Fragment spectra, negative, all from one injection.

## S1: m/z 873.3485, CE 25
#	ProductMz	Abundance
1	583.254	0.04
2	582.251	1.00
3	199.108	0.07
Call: No confident match or formula.

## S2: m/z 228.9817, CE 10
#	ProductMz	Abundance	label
1	228.981	1.00	C8H5O6S- precursor
2	211.061	0.01
3	182.955	0.01
4	167.071	0.02
5	156.895	0.01
6	149.024	0.11	C8H5O3- (SO3 lost)
7	123.081	0.01
Call: C8H5O6S-; most likely C8H6O6S as [M-H]-. No structure assigned.

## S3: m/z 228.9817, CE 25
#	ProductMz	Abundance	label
1	228.982	0.11	C8H5O6S- precursor
2	201.008	0.04
3	149.024	1.00	C8H5O3- (SO3 lost)
4	123.081	0.03
Call: C8H5O6S-; most likely C8H6O6S as [M-H]-. No structure assigned.

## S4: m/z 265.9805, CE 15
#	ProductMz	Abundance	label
1	265.980	1.00	C7H8NO6S2- precursor
2	247.995	0.01
3	222.077	0.01
4	208.062	0.02
5	186.023	0.27	C7H8NO3S- (SO3 lost)
6	180.012	0.02
7	146.046	0.01
8	137.024	0.01
9	128.035	0.01
10	73.011	0.01	C3H5S-
Call: C7H8NO6S2-; most likely C7H9NO6S2 as [M-H]-. No structure assigned.
Candidates for C7H9NO6S2 [M-H]-, with the chance of each: 2-[methyl(sulfo)amino]benzenesulfonic acid, CN(c1ccccc1S(=O)(=O)O)S(=O)(=O)O 12% | CN(c1ccc(S(=O)(=O)O)cc1)S(=O)(=O)O (in silico) 8% | 4-(methylamino)benzene-1,3-disulfonic acid, CNc1ccc(S(=O)(=O)O)cc1S(=O)(=O)O 5% | not listed 75%

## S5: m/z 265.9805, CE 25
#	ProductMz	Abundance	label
1	265.980	0.24	C7H8NO6S2- precursor
2	186.023	1.00	C7H8NO3S- (SO3 lost)
3	73.012	0.02
Call: C7H8NO6S2-; most likely C7H9NO6S2 as [M-H]-. No structure assigned.
Candidates for C7H9NO6S2 [M-H]-, with the chance of each: 2-[methyl(sulfo)amino]benzenesulfonic acid, CN(c1ccccc1S(=O)(=O)O)S(=O)(=O)O 12% | CN(c1ccc(S(=O)(=O)O)cc1)S(=O)(=O)O (in silico) 8% | 4-(methylamino)benzene-1,3-disulfonic acid, CNc1ccc(S(=O)(=O)O)cc1S(=O)(=O)O 5% | not listed 75%

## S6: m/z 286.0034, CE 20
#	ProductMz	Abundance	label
1	286.003	1.00	C10H8NO7S- precursor
2	242.996	0.02
3	242.013	0.04	C9H8NO5S- (CO2 lost)
4	230.014	0.02
5	206.046	0.74	C10H8NO4- (SO3 lost)
6	204.030	0.04	C10H6NO4- (H2O3S lost)
7	162.056	0.17	C9H8NO2-
8	146.065	0.02
9	145.062	0.09
10	127.051	0.04
Call: Composition C10H8NO7S-; not identified further.

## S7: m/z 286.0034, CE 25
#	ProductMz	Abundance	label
1	286.003	0.37	C10H8NO7S- precursor
2	242.013	0.03
3	206.046	1.00	C10H8NO4- (SO3 lost)
4	204.030	0.04
5	199.006	0.02
6	162.056	0.38	C9H8NO2-
7	160.040	0.04
8	146.065	0.02
9	145.062	0.13
10	127.051	0.06
Call: C10H8NO7S-; most likely C10H9NO7S as [M-H]-. No structure assigned.

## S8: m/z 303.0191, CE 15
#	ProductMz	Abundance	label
1	303.018	1.00	C11H11O8S- precursor
2	223.061	0.09	C11H11O5- (SO3 lost)
3	221.046	0.01	C11H9O5- (H2O3S lost)
4	113.024	0.01	C5H5O3-
Call: C11H11O8S-; most likely C11H12O8S as [M-H]-. No structure assigned.

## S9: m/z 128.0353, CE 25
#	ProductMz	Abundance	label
1	128.035	1.00	C5H6NO3- precursor
2	109.897	0.01
3	99.937	0.01
4	84.045	0.01	C4H6NO- (CO2 lost)
5	82.030	0.02	C4H4NO- (CH2O2 lost)
Call: Composition C5H6NO3-; not identified further.

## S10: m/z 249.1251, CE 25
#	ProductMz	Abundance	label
1	249.125	1.00	C13H17N2O3- precursor
2	205.135	0.05	C12H17N2O- (CO2 lost)
3	205.062	0.01	C10H9N2O3- (C3H8 lost)
4	203.119	0.02	C12H15N2O- (CH2O2 lost)
5	167.035	0.02
6	154.027	0.01
7	128.072	0.03	C6H10NO2-
8	120.045	0.07	C7H6NO-
9	97.077	0.01	C5H9N2-
10	79.957	0.02
Call: Composition C13H17N2O3-; not identified further. Class: Carboxylic acids and derivatives.

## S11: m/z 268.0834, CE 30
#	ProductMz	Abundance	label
1	188.072	0.02
2	182.028	0.05
3	180.067	0.03
4	145.062	0.06
5	128.035	0.02
6	95.050	0.05	C6H7O-
7	74.025	1.00	C2H4NO2-
8	72.045	0.09	C3H6NO-
9	69.034	0.03
Call: C12H14NO6-; most likely C12H15NO6 as [M-H]-. No structure assigned. Class: Carboxylic acids and derivatives.

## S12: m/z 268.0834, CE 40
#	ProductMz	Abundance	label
1	182.028	0.06
2	145.062	0.04
3	127.051	0.04
4	95.050	0.05	C6H7O-
5	79.957	0.02
6	74.025	1.00	C2H4NO2-
7	72.045	0.08	C3H6NO-
8	69.035	0.03
9	58.030	0.02
Call: C12H14NO6-; most likely C12H15NO6 as [M-H]-. No structure assigned. Class: Carboxylic acids and derivatives.

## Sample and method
Species named by the depositors: Homo sapiens
Project: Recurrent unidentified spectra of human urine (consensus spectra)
